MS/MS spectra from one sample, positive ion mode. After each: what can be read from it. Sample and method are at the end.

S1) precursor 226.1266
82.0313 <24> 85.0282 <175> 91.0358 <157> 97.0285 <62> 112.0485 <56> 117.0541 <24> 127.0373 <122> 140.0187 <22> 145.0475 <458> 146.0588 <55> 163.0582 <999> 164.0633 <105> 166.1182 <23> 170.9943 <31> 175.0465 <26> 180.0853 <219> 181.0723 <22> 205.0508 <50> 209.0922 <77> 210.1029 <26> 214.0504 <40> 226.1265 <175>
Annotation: Ion formula C8H20NO6+; adduct and structure open. Likely class: Organooxygen compounds. Confidence 1.00. Eluted at 0.5 min.
Annotated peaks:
226.1265: C8H20NO6+ precursor
180.0853: C6H14NO5+ (C2H6O lost)
163.0582: C6H11O5+ (C2H9NO lost)
145.0475: C6H9O4+ (C2H11NO2 lost)
127.0373: C6H7O3+ (C2H13NO3 lost)
97.0285: C5H5O2+
85.0282: C4H5O2+

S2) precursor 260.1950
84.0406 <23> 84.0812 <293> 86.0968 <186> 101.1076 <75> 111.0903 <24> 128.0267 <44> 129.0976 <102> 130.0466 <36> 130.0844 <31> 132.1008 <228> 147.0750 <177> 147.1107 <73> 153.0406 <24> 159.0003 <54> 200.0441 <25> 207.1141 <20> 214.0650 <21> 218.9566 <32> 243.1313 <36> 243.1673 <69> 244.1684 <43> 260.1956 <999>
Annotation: C12H25N3O3, [M+H]+: Lysyl-Isoleucine or an isomer (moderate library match). CCC(C)C(NC(=O)C(N)CCCCN)C(=O)O Could also be H-Lys-Leu-OH (CC(C)CC(NC(=O)C(N)CCCCN)C(=O)O). (Organic acids and derivatives > Carboxylic acids and derivatives). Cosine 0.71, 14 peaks. Eluted at 0.6 min.
Annotated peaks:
260.1956: C12H26N3O3+ precursor
243.1673: C12H23N2O3+ (NH3 lost)
147.1107: C6H15N2O2+
147.0750: C5H11N2O3+
132.1008: C6H14NO2+
130.0844: C6H12NO2+
101.1076: C5H13N2+
86.0968: C5H12N+
84.0812: C5H10N+

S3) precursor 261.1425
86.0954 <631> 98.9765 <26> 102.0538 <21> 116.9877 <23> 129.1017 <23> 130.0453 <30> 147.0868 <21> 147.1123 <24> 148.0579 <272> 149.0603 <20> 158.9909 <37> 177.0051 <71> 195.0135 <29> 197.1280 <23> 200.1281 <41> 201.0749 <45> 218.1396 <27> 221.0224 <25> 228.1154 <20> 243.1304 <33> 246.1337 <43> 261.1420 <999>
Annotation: Ion C11H21N2O5+, likely [M+H]+ of C11H20N2O5; structure open. Likely class: Carboxylic acids and derivatives. Confidence 0.92. Eluted at 0.9 min.
Annotated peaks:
261.1420: C11H21N2O5+ precursor
243.1304: C11H19N2O4+ (H2O lost)
218.1396: C10H20NO4+ (HNCO lost)
201.0749: C9H13O5+ (C2H8N2 lost)
200.1281: C10H18NO3+ (CH3NO2 lost)
148.0579: C5H10NO4+
86.0954: C5H12N+

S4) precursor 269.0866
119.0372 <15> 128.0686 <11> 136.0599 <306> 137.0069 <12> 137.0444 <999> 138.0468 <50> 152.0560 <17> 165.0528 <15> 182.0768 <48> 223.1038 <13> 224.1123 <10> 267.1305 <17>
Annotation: Inosine, O=c1nc[nH]c2c1ncn2C1OC(CO)C(O)C1O; C10H12N4O5, [M+H]+. No standard was run. Likely class: Purine nucleosides. Confidence 0.91. Eluted at 0.9 min.
Candidates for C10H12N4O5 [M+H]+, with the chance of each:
Inosine, O=c1nc[nH]c2c1ncn2C1OC(CO)C(O)C1O, p=91%
none of these, p=9%
Annotated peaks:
137.0444: C5H5N4O+ (*n1cnc2c(=O)nc[nH]c21)
136.0599: C4H10NO4+

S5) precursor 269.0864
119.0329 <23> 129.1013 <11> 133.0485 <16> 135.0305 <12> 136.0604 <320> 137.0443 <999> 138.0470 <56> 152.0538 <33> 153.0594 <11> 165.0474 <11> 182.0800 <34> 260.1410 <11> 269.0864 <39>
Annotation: Inosine, O=c1nc[nH]c2c1ncn2C1OC(CO)C(O)C1O; C10H12N4O5, [M+H]+. No standard was run. Likely class: Purine nucleosides. Confidence 0.91. Eluted at 1.0 min.
Candidates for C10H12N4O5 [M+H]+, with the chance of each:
Inosine, O=c1nc[nH]c2c1ncn2C1OC(CO)C(O)C1O, p=91%
none of these, p=9%
Annotated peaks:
269.0864: C10H13N4O5+ precursor
137.0443: C5H5N4O+ (*n1cnc2c(=O)nc[nH]c21)
136.0604: C4H10NO4+

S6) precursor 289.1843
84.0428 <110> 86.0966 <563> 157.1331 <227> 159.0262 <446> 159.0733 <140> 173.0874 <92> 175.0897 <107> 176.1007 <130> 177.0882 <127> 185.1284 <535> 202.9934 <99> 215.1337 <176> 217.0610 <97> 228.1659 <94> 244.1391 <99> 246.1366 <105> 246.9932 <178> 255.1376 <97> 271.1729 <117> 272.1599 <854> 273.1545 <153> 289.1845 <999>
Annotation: Level 4: C12H24N4O4 | [M+H]+. Eluted at 1.0 min.
Annotated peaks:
289.1845: C12H25N4O4+ precursor
273.1545: C11H21N4O4+ (CH4 lost)
272.1599: C12H22N3O4+ (NH3 lost)
271.1729: C12H23N4O3+ (H2O lost)
185.1284: C9H17N2O2+
176.1007: C6H14N3O3+
157.1331: C8H17N2O+
86.0966: C5H12N+
84.0428: C4H6NO+

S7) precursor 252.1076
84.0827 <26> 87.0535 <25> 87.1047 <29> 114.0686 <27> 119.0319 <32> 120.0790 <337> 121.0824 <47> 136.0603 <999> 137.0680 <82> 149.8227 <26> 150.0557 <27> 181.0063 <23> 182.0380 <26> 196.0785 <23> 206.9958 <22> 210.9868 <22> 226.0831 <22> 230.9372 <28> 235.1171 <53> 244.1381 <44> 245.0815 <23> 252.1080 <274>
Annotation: Ion C10H14N5O3+, likely [M+H]+ of C10H13N5O3; structure open. Confidence 0.95. Eluted at 1.1 min.
Candidates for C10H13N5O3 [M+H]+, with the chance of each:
cordycepin, Nc1ncnc2c1ncn2C1OC(CO)CC1O, p=30%
Deoxyadenosine, Nc1ncnc2c1ncn2C1CC(O)C(CO)O1, p=6%
5'-deoxyadenosine, CC1OC(n2cnc3c(N)ncnc32)C(O)C1O, p=4%
none of these, p=60%
Annotated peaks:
252.1080: C10H14N5O3+ precursor
136.0603: C5H6N5+
120.0790: C8H10N+

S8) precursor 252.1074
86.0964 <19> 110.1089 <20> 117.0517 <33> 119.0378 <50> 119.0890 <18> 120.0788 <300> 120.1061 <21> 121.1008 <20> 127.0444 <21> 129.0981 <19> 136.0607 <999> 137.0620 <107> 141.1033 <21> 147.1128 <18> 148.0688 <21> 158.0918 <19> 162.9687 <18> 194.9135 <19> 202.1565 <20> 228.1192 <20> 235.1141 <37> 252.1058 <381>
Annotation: Ion C10H14N5O3+, likely [M+H]+ of C10H13N5O3; structure open. Confidence 0.96. Eluted at 1.1 min.
Candidates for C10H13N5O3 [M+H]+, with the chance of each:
cordycepin, Nc1ncnc2c1ncn2C1OC(CO)CC1O, p=30%
Deoxyadenosine, Nc1ncnc2c1ncn2C1CC(O)C(CO)O1, p=6%
5'-deoxyadenosine, CC1OC(n2cnc3c(N)ncnc32)C(O)C1O, p=4%
none of these, p=60%
Annotated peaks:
252.1058: C10H14N5O3+ precursor
136.0607: C5H6N5+
120.0788: C8H10N+

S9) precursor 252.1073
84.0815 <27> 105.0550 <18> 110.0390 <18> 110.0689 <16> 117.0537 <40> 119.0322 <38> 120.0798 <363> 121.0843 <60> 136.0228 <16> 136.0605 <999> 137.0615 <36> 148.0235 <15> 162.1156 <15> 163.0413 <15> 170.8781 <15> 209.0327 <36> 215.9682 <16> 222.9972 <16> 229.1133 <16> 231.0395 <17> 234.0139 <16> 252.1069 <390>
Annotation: Ion C10H14N5O3+, likely [M+H]+ of C10H13N5O3; structure open. Confidence 0.96. Eluted at 1.1 min.
Candidates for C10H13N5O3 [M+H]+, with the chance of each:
cordycepin, Nc1ncnc2c1ncn2C1OC(CO)CC1O, p=30%
Deoxyadenosine, Nc1ncnc2c1ncn2C1CC(O)C(CO)O1, p=6%
5'-deoxyadenosine, CC1OC(n2cnc3c(N)ncnc32)C(O)C1O, p=4%
none of these, p=60%
Annotated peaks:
252.1069: C10H14N5O3+ precursor
136.0605: C5H6N5+
120.0798: C8H10N+
117.0537: C5H9O3+

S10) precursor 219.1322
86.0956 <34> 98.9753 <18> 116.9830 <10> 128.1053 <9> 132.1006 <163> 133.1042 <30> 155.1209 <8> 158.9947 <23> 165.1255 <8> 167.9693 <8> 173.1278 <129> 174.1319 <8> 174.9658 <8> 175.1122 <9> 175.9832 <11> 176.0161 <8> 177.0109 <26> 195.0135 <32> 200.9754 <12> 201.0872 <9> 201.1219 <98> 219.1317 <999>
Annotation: Ion C9H19N2O4+, likely [M+H]+ of C9H18N2O4; structure open. Likely class: Carboxylic acids and derivatives. Confidence 0.96. Eluted at 1.3 min.
Candidates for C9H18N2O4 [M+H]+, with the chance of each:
Serylleucine, CC(C)CC(NC(=O)C(N)CO)C(=O)O, p=33%
Ser-Ile, CCC(C)C(NC(=O)C(N)CO)C(=O)O, p=9%
none of these, p=58%
Annotated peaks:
219.1317: C9H19N2O4+ precursor
201.1219: C9H17N2O3+ (H2O lost)
173.1278: C8H17N2O2+ (CH2O2 lost)
132.1006: C6H14NO2+ (C3H5NO2 lost)
128.1053: C7H14NO+ (C2H5NO3 lost)
86.0956: C5H12N+

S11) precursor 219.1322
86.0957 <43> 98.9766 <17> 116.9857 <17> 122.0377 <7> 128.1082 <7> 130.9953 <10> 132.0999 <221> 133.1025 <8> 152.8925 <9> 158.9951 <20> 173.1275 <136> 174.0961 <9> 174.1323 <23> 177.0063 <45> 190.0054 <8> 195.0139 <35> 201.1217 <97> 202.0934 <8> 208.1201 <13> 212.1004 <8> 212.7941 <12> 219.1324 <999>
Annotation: Ion C9H19N2O4+, likely [M+H]+ of C9H18N2O4; structure open. Likely class: Carboxylic acids and derivatives. Confidence 0.97. Eluted at 1.3 min.
Candidates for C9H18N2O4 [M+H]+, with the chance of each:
Serylleucine, CC(C)CC(NC(=O)C(N)CO)C(=O)O, p=34%
Ser-Ile, CCC(C)C(NC(=O)C(N)CO)C(=O)O, p=9%
none of these, p=57%
Annotated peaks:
219.1324: C9H19N2O4+ precursor
201.1217: C9H17N2O3+ (H2O lost)
173.1275: C8H17N2O2+ (CH2O2 lost)
132.0999: C6H14NO2+ (C3H5NO2 lost)
86.0957: C5H12N+

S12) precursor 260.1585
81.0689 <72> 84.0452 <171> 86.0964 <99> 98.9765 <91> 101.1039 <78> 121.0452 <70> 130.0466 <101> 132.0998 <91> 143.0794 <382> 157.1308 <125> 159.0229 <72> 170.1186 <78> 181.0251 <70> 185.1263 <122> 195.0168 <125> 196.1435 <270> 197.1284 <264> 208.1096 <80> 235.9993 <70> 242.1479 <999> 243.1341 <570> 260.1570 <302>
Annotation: Ion C11H22N3O4+, likely [M+H]+ of C11H21N3O4; structure open. Likely class: Carboxylic acids and derivatives. Confidence 0.90. Eluted at 1.3 min.
Annotated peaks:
260.1570: C11H22N3O4+ precursor
243.1341: C11H19N2O4+ (NH3 lost)
242.1479: C11H20N3O3+ (H2O lost)
197.1284: C10H17N2O2+ (CH5NO2 lost)
196.1435: C10H18N3O+ (CH2O2 + H2O lost)
185.1263: C9H17N2O2+ (C2H5NO2 lost)
157.1308: C8H17N2O+
143.0794: C6H11N2O2+
132.0998: C6H14NO2+
86.0964: C5H12N+
84.0452: C4H6NO+
81.0689: C6H9+

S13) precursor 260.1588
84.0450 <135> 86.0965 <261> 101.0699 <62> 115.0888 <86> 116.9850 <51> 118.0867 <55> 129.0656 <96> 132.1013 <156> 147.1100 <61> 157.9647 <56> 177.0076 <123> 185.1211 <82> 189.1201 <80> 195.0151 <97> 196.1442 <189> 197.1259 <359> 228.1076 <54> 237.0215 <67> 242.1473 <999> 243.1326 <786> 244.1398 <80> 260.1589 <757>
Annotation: Ion C11H22N3O4+, likely [M+H]+ of C11H21N3O4; structure open. Likely class: Carboxylic acids and derivatives. Confidence 0.96. Eluted at 1.4 min.
Annotated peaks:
260.1589: C11H22N3O4+ precursor
243.1326: C11H19N2O4+ (NH3 lost)
242.1473: C11H20N3O3+ (H2O lost)
197.1259: C10H17N2O2+ (CH5NO2 lost)
196.1442: C10H18N3O+ (CH2O2 + H2O lost)
189.1201: C8H17N2O3+ (C3H5NO lost)
147.1100: C6H15N2O2+
132.1013: C6H14NO2+
129.0656: C5H9N2O2+
118.0867: C5H12NO2+
101.0699: C4H9N2O+
86.0965: C5H12N+
84.0450: C4H6NO+

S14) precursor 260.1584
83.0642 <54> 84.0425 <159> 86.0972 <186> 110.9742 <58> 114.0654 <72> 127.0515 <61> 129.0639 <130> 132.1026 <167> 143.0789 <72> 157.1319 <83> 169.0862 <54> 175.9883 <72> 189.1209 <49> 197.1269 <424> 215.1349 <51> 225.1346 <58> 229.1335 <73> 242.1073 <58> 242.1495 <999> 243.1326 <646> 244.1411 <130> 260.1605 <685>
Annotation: Ion C11H22N3O4+, likely [M+H]+ of C11H21N3O4; structure open. Likely class: Carboxylic acids and derivatives. Confidence 0.95. Eluted at 1.4 min.
Annotated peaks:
260.1605: C11H22N3O4+ precursor
243.1326: C11H19N2O4+ (NH3 lost)
242.1495: C11H20N3O3+ (H2O lost)
197.1269: C10H17N2O2+ (CH5NO2 lost)
189.1209: C8H17N2O3+ (C3H5NO lost)
169.0862: C9H13O3+ (C2H9N3O lost)
157.1319: C8H17N2O+
143.0789: C6H11N2O2+
132.1026: C6H14NO2+
129.0639: C5H9N2O2+
114.0654: C4H8N3O+
86.0972: C5H12N+
84.0425: C4H6NO+

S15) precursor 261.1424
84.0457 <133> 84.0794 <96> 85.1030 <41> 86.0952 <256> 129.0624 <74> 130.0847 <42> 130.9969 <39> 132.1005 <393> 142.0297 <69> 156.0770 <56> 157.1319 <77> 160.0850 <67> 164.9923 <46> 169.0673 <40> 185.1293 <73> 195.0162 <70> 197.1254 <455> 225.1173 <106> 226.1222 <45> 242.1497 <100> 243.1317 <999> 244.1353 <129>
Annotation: Ion C11H21N2O5+, likely [M+H]+ of C11H20N2O5; structure open. Likely class: Carboxylic acids and derivatives. Confidence 0.95. Eluted at 1.5 min.
Candidates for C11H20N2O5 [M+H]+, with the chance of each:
Glu-Leu, CC(C)CC(NC(=O)C(N)CCC(=O)O)C(=O)O, p=17%
glutamylisoleucine, CCC(C)C(NC(=O)C(N)CCC(=O)O)C(=O)O, p=14%
gamma-Glutamylleucine, CC(C)CC(NC(=O)CCC(N)C(=O)O)C(=O)O, p=5%
none of these, p=64%
Annotated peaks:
243.1317: C11H19N2O4+ (H2O lost)
197.1254: C10H17N2O2+ (CH2O2 + H2O lost)
157.1319: C8H17N2O+
132.1005: C6H14NO2+
130.0847: C6H12NO2+
86.0952: C5H12N+
84.0794: C5H10N+

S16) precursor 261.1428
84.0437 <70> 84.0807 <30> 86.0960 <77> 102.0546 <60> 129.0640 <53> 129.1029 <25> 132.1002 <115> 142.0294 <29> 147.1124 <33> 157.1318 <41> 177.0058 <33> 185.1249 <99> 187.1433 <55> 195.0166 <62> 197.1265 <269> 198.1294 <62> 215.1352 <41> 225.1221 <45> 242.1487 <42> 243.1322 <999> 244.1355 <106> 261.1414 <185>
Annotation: Ion C11H21N2O5+, likely [M+H]+ of C11H20N2O5; structure open. Likely class: Carboxylic acids and derivatives. Confidence 0.96. Eluted at 1.5 min.
Candidates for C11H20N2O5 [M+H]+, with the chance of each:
Glu-Leu, CC(C)CC(NC(=O)C(N)CCC(=O)O)C(=O)O, p=17%
glutamylisoleucine, CCC(C)C(NC(=O)C(N)CCC(=O)O)C(=O)O, p=14%
gamma-Glutamylleucine, CC(C)CC(NC(=O)CCC(N)C(=O)O)C(=O)O, p=5%
none of these, p=64%
Annotated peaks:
261.1414: C11H21N2O5+ precursor
243.1322: C11H19N2O4+ (H2O lost)
225.1221: C11H17N2O3+ (2 H2O lost)
215.1352: C10H19N2O3+ (CH2O2 lost)
197.1265: C10H17N2O2+ (CH2O2 + H2O lost)
187.1433: C9H19N2O2+ (C2H2O3 lost)
157.1318: C8H17N2O+
132.1002: C6H14NO2+
129.0640: C5H9N2O2+
102.0546: C4H8NO2+
86.0960: C5H12N+
84.0437: C4H6NO+

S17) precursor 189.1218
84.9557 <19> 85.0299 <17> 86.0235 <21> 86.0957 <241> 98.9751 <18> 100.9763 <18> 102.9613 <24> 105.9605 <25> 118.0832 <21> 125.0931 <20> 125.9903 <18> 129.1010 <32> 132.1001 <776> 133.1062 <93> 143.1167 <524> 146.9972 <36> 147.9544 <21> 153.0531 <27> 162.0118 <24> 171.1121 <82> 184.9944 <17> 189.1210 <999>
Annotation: Ion formula C8H17N2O3+; adduct and structure open. Likely class: Carboxylic acids and derivatives. Confidence 1.00. Eluted at 1.5 min.
Annotated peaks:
189.1210: C8H17N2O3+ precursor
171.1121: C8H15N2O2+ (H2O lost)
143.1167: C7H15N2O+ (CH2O2 lost)
132.1001: C6H14NO2+ (C2H3NO lost)
129.1010: C6H13N2O+ (C2H4O2 lost)
86.0957: C5H12N+

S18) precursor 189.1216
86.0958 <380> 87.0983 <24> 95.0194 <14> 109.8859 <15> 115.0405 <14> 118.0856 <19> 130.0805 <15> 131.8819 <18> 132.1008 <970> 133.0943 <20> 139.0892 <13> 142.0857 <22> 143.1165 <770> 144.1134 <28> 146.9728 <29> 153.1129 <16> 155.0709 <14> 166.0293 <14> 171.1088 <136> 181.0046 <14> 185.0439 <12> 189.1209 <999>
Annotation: Ion C8H17N2O3+, likely [M+H]+ of C8H16N2O3; structure open. Likely class: Carboxylic acids and derivatives. Confidence 0.93. Eluted at 1.5 min.
Candidates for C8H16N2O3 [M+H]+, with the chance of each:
Gly-Ile, CCC(C)C(NC(=O)CN)C(=O)O, p=15%
Gly-Leu, CC(C)CC(NC(=O)CN)C(=O)O, p=12%
none of these, p=73%
Annotated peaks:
189.1209: C8H17N2O3+ precursor
143.1165: C7H15N2O+ (CH2O2 lost)
132.1008: C6H14NO2+ (C2H3NO lost)
86.0958: C5H12N+

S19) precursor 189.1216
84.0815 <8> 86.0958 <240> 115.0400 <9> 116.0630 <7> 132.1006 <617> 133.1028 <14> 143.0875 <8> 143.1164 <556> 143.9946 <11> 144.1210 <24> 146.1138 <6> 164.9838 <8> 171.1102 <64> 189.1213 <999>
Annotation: Ion formula C8H17N2O3+; adduct and structure open. Likely class: Carboxylic acids and derivatives. Confidence 1.00. Eluted at 1.6 min.
Annotated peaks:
189.1213: C8H17N2O3+ precursor
171.1102: C8H15N2O2+ (H2O lost)
143.1164: C7H15N2O+ (CH2O2 lost)
132.1006: C6H14NO2+ (C2H3NO lost)
86.0958: C5H12N+

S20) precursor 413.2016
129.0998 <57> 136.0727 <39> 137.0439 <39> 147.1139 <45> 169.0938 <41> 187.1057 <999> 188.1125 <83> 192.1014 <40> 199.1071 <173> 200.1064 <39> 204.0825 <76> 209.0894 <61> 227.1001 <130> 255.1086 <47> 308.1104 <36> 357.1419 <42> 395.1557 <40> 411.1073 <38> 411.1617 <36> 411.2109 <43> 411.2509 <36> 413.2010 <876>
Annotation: Ion C18H29N4O7+, likely [M+H]+ of C18H28N4O7; structure open. Confidence 0.92. Eluted at 1.6 min.
Candidates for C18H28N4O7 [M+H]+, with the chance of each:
CC(NC(=O)C1CCCN1C(=O)C(CCC(=O)O)NC(=O)C1CCCN1)C(=O)O (in silico), p=20%
none of these, p=80%
Annotated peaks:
413.2010: C18H29N4O7+ precursor
357.1419: C14H21N4O7+ (C4H8 lost)
227.1001: C10H15N2O4+
209.0894: C10H13N2O3+
199.1071: C9H15N2O3+
192.1014: C11H14NO2+
187.1057: C8H15N2O3+
129.0998: C6H13N2O+

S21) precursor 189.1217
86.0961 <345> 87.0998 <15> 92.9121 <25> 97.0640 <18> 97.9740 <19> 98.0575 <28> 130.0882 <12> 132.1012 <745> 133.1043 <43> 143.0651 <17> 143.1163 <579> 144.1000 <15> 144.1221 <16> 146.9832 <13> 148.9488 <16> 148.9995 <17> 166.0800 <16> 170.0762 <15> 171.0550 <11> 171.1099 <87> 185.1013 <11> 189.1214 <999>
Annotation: Ion formula C8H17N2O3+; adduct and structure open. Likely class: Carboxylic acids and derivatives. Confidence 1.00. Eluted at 1.6 min.
Annotated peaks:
189.1214: C8H17N2O3+ precursor
171.1099: C8H15N2O2+ (H2O lost)
143.1163: C7H15N2O+ (CH2O2 lost)
132.1012: C6H14NO2+ (C2H3NO lost)
86.0961: C5H12N+

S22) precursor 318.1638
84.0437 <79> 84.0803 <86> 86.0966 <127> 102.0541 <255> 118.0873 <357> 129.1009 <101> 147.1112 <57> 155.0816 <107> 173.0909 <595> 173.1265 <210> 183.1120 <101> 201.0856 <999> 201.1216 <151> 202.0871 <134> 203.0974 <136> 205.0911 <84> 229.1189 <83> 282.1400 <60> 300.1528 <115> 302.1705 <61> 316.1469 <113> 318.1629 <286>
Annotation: Ion C13H24N3O6+, likely [M+H]+ of C13H23N3O6; structure open. Confidence 0.96. Eluted at 1.6 min.
Annotated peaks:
318.1629: C13H24N3O6+ precursor
300.1528: C13H22N3O5+ (H2O lost)
282.1400: C13H20N3O4+ (2 H2O lost)
201.1216: C9H17N2O3+
201.0856: C8H13N2O4+
183.1120: C9H15N2O2+
173.1265: C8H17N2O2+
173.0909: C7H13N2O3+
155.0816: C7H11N2O2+
147.1112: C6H15N2O2+
129.1009: C6H13N2O+
102.0541: C4H8NO2+
86.0966: C5H12N+
84.0803: C5H10N+
84.0437: C4H6NO+

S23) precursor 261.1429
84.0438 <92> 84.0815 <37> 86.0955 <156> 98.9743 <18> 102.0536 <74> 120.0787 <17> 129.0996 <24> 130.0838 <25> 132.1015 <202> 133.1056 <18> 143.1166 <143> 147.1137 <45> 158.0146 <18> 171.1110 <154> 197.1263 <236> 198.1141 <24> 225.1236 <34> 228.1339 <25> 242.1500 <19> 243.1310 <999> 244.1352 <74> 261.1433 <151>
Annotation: Ion formula C11H21N2O5+; adduct and structure open. Likely class: Carboxylic acids and derivatives. Confidence 1.00. Eluted at 1.6 min.
Annotated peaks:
261.1433: C11H21N2O5+ precursor
243.1310: C11H19N2O4+ (H2O lost)
197.1263: C10H17N2O2+ (CH2O2 + H2O lost)
171.1110: C8H15N2O2+ (C3H6O3 lost)
143.1166: C7H15N2O+
132.1015: C6H14NO2+
102.0536: C4H8NO2+
86.0955: C5H12N+
84.0438: C4H6NO+

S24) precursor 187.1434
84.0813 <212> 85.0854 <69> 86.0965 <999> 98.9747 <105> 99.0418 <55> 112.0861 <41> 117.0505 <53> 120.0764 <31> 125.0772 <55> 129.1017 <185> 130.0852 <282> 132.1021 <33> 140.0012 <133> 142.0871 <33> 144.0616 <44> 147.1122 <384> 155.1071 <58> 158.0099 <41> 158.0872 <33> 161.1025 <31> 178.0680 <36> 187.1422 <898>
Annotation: Ion formula C9H19N2O2+; adduct and structure open. Possibly formed in the source. Confidence 0.97. Eluted at 1.7 min.
Annotated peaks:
187.1422: C9H19N2O2+ precursor
147.1122: C6H15N2O2+ (C3H4 lost)
130.0852: C6H12NO2+ (C3H7N lost)
129.1017: C6H13N2O+ (C3H6O lost)
99.0418: C5H7O2+ (C4H12N2 lost)
86.0965: C5H12N+
84.0813: C5H10N+

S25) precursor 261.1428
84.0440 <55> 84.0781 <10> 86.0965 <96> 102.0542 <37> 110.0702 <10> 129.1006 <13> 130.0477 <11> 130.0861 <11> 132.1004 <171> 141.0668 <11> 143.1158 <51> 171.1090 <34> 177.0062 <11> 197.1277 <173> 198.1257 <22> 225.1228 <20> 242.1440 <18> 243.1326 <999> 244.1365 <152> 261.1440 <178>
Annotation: Ion formula C11H21N2O5+; adduct and structure open. Likely class: Carboxylic acids and derivatives. Confidence 1.00. Eluted at 1.7 min.
Annotated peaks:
261.1440: C11H21N2O5+ precursor
243.1326: C11H19N2O4+ (H2O lost)
197.1277: C10H17N2O2+ (CH2O2 + H2O lost)
143.1158: C7H15N2O+
132.1004: C6H14NO2+
86.0965: C5H12N+
84.0440: C4H6NO+

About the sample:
Organism: Mus musculus
Instrument: maXis
Preparation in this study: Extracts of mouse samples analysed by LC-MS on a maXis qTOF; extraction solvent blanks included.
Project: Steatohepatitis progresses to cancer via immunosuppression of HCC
